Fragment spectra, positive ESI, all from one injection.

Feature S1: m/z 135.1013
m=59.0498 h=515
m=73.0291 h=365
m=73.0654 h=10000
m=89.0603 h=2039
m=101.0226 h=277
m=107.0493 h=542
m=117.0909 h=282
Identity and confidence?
Composition C6H15O3+; not identified further. Estimated probability 1.00. Retention time: 6.5 min.
Peaks: 89.0603: C4H9O2+ (loss of C2H6O); 73.0654: C4H9O+ (loss of C2H6O2); 59.0498: C3H7O+ (loss of C3H8O2)

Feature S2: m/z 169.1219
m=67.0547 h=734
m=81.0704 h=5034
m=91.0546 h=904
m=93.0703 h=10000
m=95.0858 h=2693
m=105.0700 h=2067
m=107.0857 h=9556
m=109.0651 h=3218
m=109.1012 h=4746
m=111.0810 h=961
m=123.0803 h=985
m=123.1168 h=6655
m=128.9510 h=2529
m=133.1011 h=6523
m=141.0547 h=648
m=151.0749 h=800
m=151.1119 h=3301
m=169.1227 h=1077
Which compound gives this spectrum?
Likely formula C10H16O2 ([M+H]+, ion C10H17O2+). Estimated probability 0.96. Retention time: 6.5 min.
Peaks: 169.1227: C10H17O2+ (precursor); 151.1119: C10H15O+ (loss of H2O); 133.1011: C10H13+ (loss of 2 H2O); 123.1168: C9H15+ (loss of CH2O2); 123.0803: C8H11O+ (loss of C2H6O); 111.0810: C7H11O+ (loss of C3H6O); 109.1012: C8H13+ (loss of C2H4O2); 109.0651: C7H9O+ (loss of C3H8O); 107.0857: C8H11+ (loss of C2H6O2); 105.0700: C8H9+ (loss of C2H8O2); 95.0858: C7H11+ (loss of C3H6O2); 93.0703: C7H9+ (loss of C3H8O2); 91.0546: C7H7+ (loss of C3H10O2); 81.0704: C6H9+ (loss of C4H8O2); 67.0547: C5H7+

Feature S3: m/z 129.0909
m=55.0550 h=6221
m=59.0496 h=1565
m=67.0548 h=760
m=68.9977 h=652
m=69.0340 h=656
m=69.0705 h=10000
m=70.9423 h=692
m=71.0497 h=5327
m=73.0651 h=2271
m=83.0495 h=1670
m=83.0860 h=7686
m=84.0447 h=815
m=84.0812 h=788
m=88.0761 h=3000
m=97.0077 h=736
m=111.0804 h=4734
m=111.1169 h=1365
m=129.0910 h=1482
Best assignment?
Likely formula C7H12O2 ([M+H]+, ion C7H13O2+). Estimated probability 0.92. Retention time: 6.5 min.
Peaks: 129.0910: C7H13O2+ (precursor); 111.0804: C7H11O+ (loss of H2O); 83.0860: C6H11+ (loss of CH2O2); 83.0495: C5H7O+ (loss of C2H6O); 73.0651: C4H9O+ (loss of C3H4O); 71.0497: C4H7O+ (loss of C3H6O); 69.0705: C5H9+ (loss of C2H4O2); 69.0340: C4H5O+ (loss of C3H8O); 67.0548: C5H7+ (loss of C2H6O2); 59.0496: C3H7O+ (loss of C4H6O); 55.0550: C4H7+ (loss of C3H6O2)

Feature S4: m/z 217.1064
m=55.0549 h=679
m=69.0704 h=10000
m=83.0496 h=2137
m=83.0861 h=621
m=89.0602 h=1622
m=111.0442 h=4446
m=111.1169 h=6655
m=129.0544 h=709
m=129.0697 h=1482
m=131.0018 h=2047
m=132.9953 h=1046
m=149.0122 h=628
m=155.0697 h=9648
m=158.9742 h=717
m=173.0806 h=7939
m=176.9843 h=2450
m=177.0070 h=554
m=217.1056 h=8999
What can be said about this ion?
Likely formula C10H16O5 ([M+H]+, ion C10H17O5+). Estimated probability 0.88. Retention time: 6.5 min.
Peaks: 217.1056: C10H17O5+ (precursor); 173.0806: C8H13O4+ (loss of C2H4O); 155.0697: C8H11O3+ (loss of C2H6O2); 129.0544: C6H9O3+ (loss of C4H8O2); 111.1169: C8H15+; 111.0442: C6H7O2+; 89.0602: C4H9O2+; 83.0861: C6H11+; 83.0496: C5H7O+; 69.0704: C5H9+; 55.0549: C4H7+
Structure candidates, most likely first: Lactone G (AA-DEG), O=C1CCCCC(=O)OCCOCCO1 as [M+H]+: 30%; bis(2-hydroxyethyl) hexanedioate, O=C(CCCCC(=O)OCCO)OCCO as [M+H-H2O]+: 10%; 6-[2-(2-hydroxyethoxy)ethoxy]-6-oxohexanoic acid, O=C(O)CCCCC(=O)OCCOCCO as [M+H-H2O]+: 3%; not listed: 57%

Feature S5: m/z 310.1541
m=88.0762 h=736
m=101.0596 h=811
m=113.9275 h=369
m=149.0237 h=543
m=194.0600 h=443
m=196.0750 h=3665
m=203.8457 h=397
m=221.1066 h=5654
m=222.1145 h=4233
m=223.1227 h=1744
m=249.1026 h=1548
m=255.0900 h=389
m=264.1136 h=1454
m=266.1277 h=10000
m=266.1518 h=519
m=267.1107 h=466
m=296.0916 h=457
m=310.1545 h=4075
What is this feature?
Composition C18H20N3O2+; not identified further. Estimated probability 0.99. Retention time: 6.6 min.
Peaks: 310.1545: C18H20N3O2+ (precursor); 266.1277: C16H16N3O+ (loss of C2H4O); 264.1136: C16H14N3O+ (loss of C2H6O); 249.1026: C16H13N2O+ (loss of C2H7NO); 223.1227: C15H15N2+ (loss of C3H5NO2); 222.1145: C15H14N2+•; 221.1066: C15H13N2+ (loss of C3H7NO2); 196.0750: C13H10NO+; 194.0600: C13H8NO+; 101.0596: C5H9O2+; 88.0762: C4H10NO+

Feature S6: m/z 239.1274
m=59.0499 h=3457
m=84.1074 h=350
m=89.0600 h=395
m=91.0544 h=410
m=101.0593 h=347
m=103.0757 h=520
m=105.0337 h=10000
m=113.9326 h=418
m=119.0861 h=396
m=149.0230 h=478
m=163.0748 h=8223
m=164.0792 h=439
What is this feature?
Likely formula C13H18O4 ([M+H]+, ion C13H19O4+). Estimated probability 0.99. Retention time: 6.6 min.
Peaks: 163.0748: C10H11O2+ (loss of C3H8O2); 105.0337: C7H5O+; 103.0757: C5H11O2+; 91.0544: C7H7+; 59.0499: C3H7O+
Structure candidates for C13H18O4 [M+H]+, most likely first: 2-[2-(2-methoxyethoxy)ethoxy]-1-phenylethanone, COCCOCCOCC(=O)c1ccccc1: 14%; 1-(2-hydroxypropoxy)propan-2-yl benzoate, CC(O)COCC(C)OC(=O)c1ccccc1: 9%; not listed: 77%

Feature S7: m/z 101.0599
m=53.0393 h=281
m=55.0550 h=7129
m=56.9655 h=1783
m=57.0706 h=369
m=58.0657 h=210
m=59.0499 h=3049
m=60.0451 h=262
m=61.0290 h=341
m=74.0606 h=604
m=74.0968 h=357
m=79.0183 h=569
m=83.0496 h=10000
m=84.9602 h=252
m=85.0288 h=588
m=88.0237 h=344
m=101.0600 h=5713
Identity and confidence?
Likely formula C5H8O2 ([M+H]+, ion C5H9O2+). Estimated probability 0.99. Retention time: 6.6 min.
Peaks: 101.0600: C5H9O2+ (precursor); 85.0288: C4H5O2+ (loss of CH4); 83.0496: C5H7O+ (loss of H2O); 59.0499: C3H7O+ (loss of C2H2O); 55.0550: C4H7+ (loss of CH2O2)
Structure candidates for C5H8O2 [M+H]+, most likely first: Acetylacetone, CC(=O)CC(C)=O: 19%; 4-Oxopentanal, CC(=O)CCC=O: 10%; Glutaraldehyde, O=CCCCC=O: 9%; not listed: 62%

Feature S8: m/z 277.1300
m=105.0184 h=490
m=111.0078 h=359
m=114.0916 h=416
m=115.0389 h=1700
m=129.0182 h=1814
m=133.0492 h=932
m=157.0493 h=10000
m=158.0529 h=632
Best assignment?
Not annotated. Retention time: 6.7 min.

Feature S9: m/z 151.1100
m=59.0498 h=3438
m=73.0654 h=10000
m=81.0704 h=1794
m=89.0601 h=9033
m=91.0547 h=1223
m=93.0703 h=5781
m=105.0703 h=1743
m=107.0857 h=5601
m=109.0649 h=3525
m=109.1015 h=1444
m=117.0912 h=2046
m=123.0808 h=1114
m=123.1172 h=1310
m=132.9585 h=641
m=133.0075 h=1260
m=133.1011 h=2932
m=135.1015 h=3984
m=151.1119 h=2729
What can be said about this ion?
Composition C10H15O+; not identified further. Estimated probability 0.92. Retention time: 6.7 min.
Peaks: 151.1119: C10H15O+ (precursor); 133.1011: C10H13+ (loss of H2O); 123.1172: C9H15+ (loss of CO); 123.0808: C8H11O+ (loss of C2H4); 109.1015: C8H13+ (loss of C2H2O); 109.0649: C7H9O+ (loss of C3H6); 107.0857: C8H11+ (loss of C2H4O); 105.0703: C8H9+ (loss of C2H6O); 93.0703: C7H9+ (loss of C3H6O); 91.0547: C7H7+ (loss of C3H8O); 81.0704: C6H9+ (loss of C4H6O); 73.0654: C4H9O+ (loss of C6H6); 59.0498: C3H7O+ (loss of C7H8)

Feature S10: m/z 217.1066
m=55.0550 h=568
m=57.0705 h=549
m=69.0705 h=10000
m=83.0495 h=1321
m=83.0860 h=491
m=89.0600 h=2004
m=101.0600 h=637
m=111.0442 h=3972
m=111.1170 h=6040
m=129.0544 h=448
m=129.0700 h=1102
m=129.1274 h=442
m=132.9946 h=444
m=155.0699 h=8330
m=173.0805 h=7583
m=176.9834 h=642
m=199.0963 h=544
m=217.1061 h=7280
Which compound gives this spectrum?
Composition C10H17O5+; not identified further. Estimated probability 0.93. Retention time: 6.7 min.
Peaks: 217.1061: C10H17O5+ (precursor); 199.0963: C10H15O4+ (loss of H2O); 173.0805: C8H13O4+ (loss of C2H4O); 155.0699: C8H11O3+ (loss of C2H6O2); 129.1274: C8H17O+ (loss of C2O4); 129.0544: C6H9O3+ (loss of C4H8O2); 111.1170: C8H15+; 111.0442: C6H7O2+; 101.0600: C5H9O2+; 89.0600: C4H9O2+; 83.0860: C6H11+; 83.0495: C5H7O+; 69.0705: C5H9+; 57.0705: C4H9+; 55.0550: C4H7+

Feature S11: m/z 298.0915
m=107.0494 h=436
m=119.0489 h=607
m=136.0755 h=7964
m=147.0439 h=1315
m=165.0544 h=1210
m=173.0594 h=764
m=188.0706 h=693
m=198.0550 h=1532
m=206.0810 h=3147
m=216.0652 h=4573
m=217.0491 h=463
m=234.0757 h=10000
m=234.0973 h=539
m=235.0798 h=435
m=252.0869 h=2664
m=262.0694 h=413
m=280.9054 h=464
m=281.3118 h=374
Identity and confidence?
Likely formula C13H15NO7 ([M+H]+, ion C13H16NO7+). Class: Carboxylic acids and derivatives. Estimated probability 1.00. Retention time: 6.7 min.
Peaks: 252.0869: C12H14NO5+ (loss of CH2O2); 234.0757: C12H12NO4+ (loss of CH2O2 + H2O); 217.0491: C12H9O4+ (loss of CH7NO3); 216.0652: C12H10NO3+ (loss of CH6O4); 206.0810: C11H12NO3+ (loss of C2H4O4); 198.0550: C12H8NO2+; 188.0706: C11H10NO2+; 173.0594: C11H9O2+; 165.0544: C9H9O3+; 147.0439: C9H7O2+; 136.0755: C8H10NO+; 119.0489: C8H7O+; 107.0494: C7H7O+
Structure candidates for C13H15NO7 [M+H]+, most likely first: O=C(O)CC(O)C(=O)NC(Cc1ccc(O)cc1)C(=O)O: 21%; O=C(CC(O)C(=O)O)NC(Cc1ccc(O)cc1)C(=O)O (in silico): 9%; not listed: 70%

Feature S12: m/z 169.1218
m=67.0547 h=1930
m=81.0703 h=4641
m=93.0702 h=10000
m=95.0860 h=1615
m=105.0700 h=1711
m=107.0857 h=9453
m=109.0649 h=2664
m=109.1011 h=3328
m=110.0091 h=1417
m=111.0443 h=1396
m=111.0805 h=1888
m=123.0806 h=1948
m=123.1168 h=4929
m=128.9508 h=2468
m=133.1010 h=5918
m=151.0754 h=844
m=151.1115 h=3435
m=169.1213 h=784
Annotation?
Likely formula C10H16O2 ([M+H]+, ion C10H17O2+). Estimated probability 0.96. Retention time: 6.7 min.
Peaks: 169.1213: C10H17O2+ (precursor); 151.1115: C10H15O+ (loss of H2O); 133.1010: C10H13+ (loss of 2 H2O); 123.1168: C9H15+ (loss of CH2O2); 123.0806: C8H11O+ (loss of C2H6O); 111.0805: C7H11O+ (loss of C3H6O); 111.0443: C6H7O2+ (loss of C4H10); 109.1011: C8H13+ (loss of C2H4O2); 109.0649: C7H9O+ (loss of C3H8O); 107.0857: C8H11+ (loss of C2H6O2); 105.0700: C8H9+ (loss of C2H8O2); 95.0860: C7H11+ (loss of C3H6O2); 93.0702: C7H9+ (loss of C3H8O2); 81.0703: C6H9+ (loss of C4H8O2); 67.0547: C5H7+

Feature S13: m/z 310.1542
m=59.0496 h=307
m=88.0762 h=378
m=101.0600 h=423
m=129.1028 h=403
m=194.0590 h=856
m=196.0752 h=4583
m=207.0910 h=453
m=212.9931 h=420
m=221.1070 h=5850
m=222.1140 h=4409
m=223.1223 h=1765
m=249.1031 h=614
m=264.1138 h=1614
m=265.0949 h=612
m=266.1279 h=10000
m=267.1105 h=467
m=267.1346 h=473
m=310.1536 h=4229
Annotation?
Composition C18H20N3O2+; not identified further. Estimated probability 0.99. Retention time: 6.7 min.
Peaks: 310.1536: C18H20N3O2+ (precursor); 266.1279: C16H16N3O+ (loss of C2H4O); 264.1138: C16H14N3O+ (loss of C2H6O); 249.1031: C16H13N2O+ (loss of C2H7NO); 223.1223: C15H15N2+ (loss of C3H5NO2); 221.1070: C15H13N2+ (loss of C3H7NO2); 207.0910: C14H11N2+; 196.0752: C13H10NO+; 194.0590: C13H8NO+; 129.1028: C6H13N2O+; 101.0600: C5H9O2+

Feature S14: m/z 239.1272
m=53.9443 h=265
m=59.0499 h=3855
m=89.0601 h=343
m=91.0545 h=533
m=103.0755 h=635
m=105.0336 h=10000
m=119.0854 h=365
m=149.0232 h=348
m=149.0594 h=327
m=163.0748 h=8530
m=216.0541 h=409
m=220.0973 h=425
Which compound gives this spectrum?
Likely formula C13H18O4 ([M+H]+, ion C13H19O4+). Estimated probability 0.99. Retention time: 6.8 min.
Peaks: 163.0748: C10H11O2+ (loss of C3H8O2); 105.0336: C7H5O+; 103.0755: C5H11O2+; 91.0545: C7H7+; 59.0499: C3H7O+
Structure candidates for C13H18O4 [M+H]+, most likely first: 2-[2-(2-methoxyethoxy)ethoxy]-1-phenylethanone, COCCOCCOCC(=O)c1ccccc1: 14%; 1-(2-hydroxypropoxy)propan-2-yl benzoate, CC(O)COCC(C)OC(=O)c1ccccc1: 9%; not listed: 77%

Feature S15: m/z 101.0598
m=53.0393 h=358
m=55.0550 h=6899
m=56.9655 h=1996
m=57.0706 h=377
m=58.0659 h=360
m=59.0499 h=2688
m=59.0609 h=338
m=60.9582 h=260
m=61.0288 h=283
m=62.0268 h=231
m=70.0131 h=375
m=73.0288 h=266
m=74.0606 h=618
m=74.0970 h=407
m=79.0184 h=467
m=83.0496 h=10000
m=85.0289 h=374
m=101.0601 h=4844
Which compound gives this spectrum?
Likely formula C5H8O2 ([M+H]+, ion C5H9O2+). Estimated probability 0.99. Retention time: 6.8 min.
Peaks: 101.0601: C5H9O2+ (precursor); 83.0496: C5H7O+ (loss of H2O); 59.0499: C3H7O+ (loss of C2H2O); 55.0550: C4H7+ (loss of CH2O2)
Structure candidates for C5H8O2 [M+H]+, most likely first: Acetylacetone, CC(=O)CC(C)=O: 19%; 4-Oxopentanal, CC(=O)CCC=O: 10%; Glutaraldehyde, O=CCCCC=O: 9%; not listed: 62%

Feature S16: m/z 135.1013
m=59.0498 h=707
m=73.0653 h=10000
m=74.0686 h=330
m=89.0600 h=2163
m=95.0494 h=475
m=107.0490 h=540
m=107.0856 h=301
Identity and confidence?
Composition C6H15O3+; not identified further. Class: Organooxygen compounds. Estimated probability 1.00. Retention time: 6.8 min.
Peaks: 89.0600: C4H9O2+ (loss of C2H6O); 73.0653: C4H9O+ (loss of C2H6O2); 59.0498: C3H7O+ (loss of C3H8O2)

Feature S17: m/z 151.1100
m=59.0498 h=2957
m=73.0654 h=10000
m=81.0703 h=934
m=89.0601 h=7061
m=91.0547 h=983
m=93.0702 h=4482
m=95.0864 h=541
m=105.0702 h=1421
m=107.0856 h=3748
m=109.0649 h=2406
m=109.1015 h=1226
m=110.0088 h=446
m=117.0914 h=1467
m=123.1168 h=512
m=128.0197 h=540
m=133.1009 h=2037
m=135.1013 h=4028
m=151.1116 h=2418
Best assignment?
Composition C10H15O+; not identified further. Estimated probability 0.92. Retention time: 6.9 min.
Peaks: 151.1116: C10H15O+ (precursor); 133.1009: C10H13+ (loss of H2O); 123.1168: C9H15+ (loss of CO); 109.1015: C8H13+ (loss of C2H2O); 109.0649: C7H9O+ (loss of C3H6); 107.0856: C8H11+ (loss of C2H4O); 105.0702: C8H9+ (loss of C2H6O); 95.0864: C7H11+ (loss of C3H4O); 93.0702: C7H9+ (loss of C3H6O); 91.0547: C7H7+ (loss of C3H8O); 81.0703: C6H9+ (loss of C4H6O); 73.0654: C4H9O+ (loss of C6H6); 59.0498: C3H7O+ (loss of C7H8)

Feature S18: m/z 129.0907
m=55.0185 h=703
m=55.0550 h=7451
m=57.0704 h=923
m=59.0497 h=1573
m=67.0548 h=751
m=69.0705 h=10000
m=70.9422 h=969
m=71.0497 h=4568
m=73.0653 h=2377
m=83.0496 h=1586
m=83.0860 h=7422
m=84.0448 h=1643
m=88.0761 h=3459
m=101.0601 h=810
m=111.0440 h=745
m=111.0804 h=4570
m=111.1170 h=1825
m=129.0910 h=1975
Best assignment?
Likely formula C7H12O2 ([M+H]+, ion C7H13O2+). Estimated probability 0.92. Retention time: 6.9 min.
Peaks: 129.0910: C7H13O2+ (precursor); 111.0804: C7H11O+ (loss of H2O); 101.0601: C5H9O2+ (loss of C2H4); 83.0860: C6H11+ (loss of CH2O2); 83.0496: C5H7O+ (loss of C2H6O); 73.0653: C4H9O+ (loss of C3H4O); 71.0497: C4H7O+ (loss of C3H6O); 69.0705: C5H9+ (loss of C2H4O2); 67.0548: C5H7+ (loss of C2H6O2); 59.0497: C3H7O+ (loss of C4H6O); 57.0704: C4H9+ (loss of C3H4O2); 55.0550: C4H7+ (loss of C3H6O2); 55.0185: C3H3O+ (loss of C4H10O)

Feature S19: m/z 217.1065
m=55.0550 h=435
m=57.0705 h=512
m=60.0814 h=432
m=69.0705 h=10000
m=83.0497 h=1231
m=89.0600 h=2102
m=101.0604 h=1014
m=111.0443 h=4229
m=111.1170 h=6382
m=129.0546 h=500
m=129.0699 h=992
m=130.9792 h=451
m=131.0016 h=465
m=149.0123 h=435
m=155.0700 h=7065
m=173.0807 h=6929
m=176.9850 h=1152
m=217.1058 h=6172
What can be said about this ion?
Likely formula C10H16O5 ([M+H]+, ion C10H17O5+). Estimated probability 0.88. Retention time: 6.9 min.
Peaks: 217.1058: C10H17O5+ (precursor); 173.0807: C8H13O4+ (loss of C2H4O); 155.0700: C8H11O3+ (loss of C2H6O2); 129.0546: C6H9O3+ (loss of C4H8O2); 111.1170: C8H15+; 111.0443: C6H7O2+; 101.0604: C5H9O2+; 89.0600: C4H9O2+; 83.0497: C5H7O+; 69.0705: C5H9+; 57.0705: C4H9+; 55.0550: C4H7+
Structure candidates, most likely first: Lactone G (AA-DEG), O=C1CCCCC(=O)OCCOCCO1 as [M+H]+: 30%; bis(2-hydroxyethyl) hexanedioate, O=C(CCCCC(=O)OCCO)OCCO as [M+H-H2O]+: 10%; 6-[2-(2-hydroxyethoxy)ethoxy]-6-oxohexanoic acid, O=C(O)CCCCC(=O)OCCOCCO as [M+H-H2O]+: 3%; not listed: 57%

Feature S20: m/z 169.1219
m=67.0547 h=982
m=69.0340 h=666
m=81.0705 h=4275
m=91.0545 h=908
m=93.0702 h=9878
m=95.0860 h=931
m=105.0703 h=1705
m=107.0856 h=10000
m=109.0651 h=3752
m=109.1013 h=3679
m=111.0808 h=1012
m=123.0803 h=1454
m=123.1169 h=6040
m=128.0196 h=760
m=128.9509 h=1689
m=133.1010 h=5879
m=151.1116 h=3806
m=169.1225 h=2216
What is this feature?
Likely formula C10H16O2 ([M+H]+, ion C10H17O2+). Estimated probability 0.96. Retention time: 6.9 min.
Peaks: 169.1225: C10H17O2+ (precursor); 151.1116: C10H15O+ (loss of H2O); 133.1010: C10H13+ (loss of 2 H2O); 123.1169: C9H15+ (loss of CH2O2); 123.0803: C8H11O+ (loss of C2H6O); 111.0808: C7H11O+ (loss of C3H6O); 109.1013: C8H13+ (loss of C2H4O2); 109.0651: C7H9O+ (loss of C3H8O); 107.0856: C8H11+ (loss of C2H6O2); 105.0703: C8H9+ (loss of C2H8O2); 95.0860: C7H11+ (loss of C3H6O2); 93.0702: C7H9+ (loss of C3H8O2); 91.0545: C7H7+ (loss of C3H10O2); 81.0705: C6H9+ (loss of C4H8O2); 69.0340: C4H5O+; 67.0547: C5H7+

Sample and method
The study covers: Bacteria, Fungi
Mass spectrometer: Q Exactive Plus
This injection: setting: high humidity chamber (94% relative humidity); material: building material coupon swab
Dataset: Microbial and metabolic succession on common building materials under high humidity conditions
Tags: metabolomics, built environment
Accession: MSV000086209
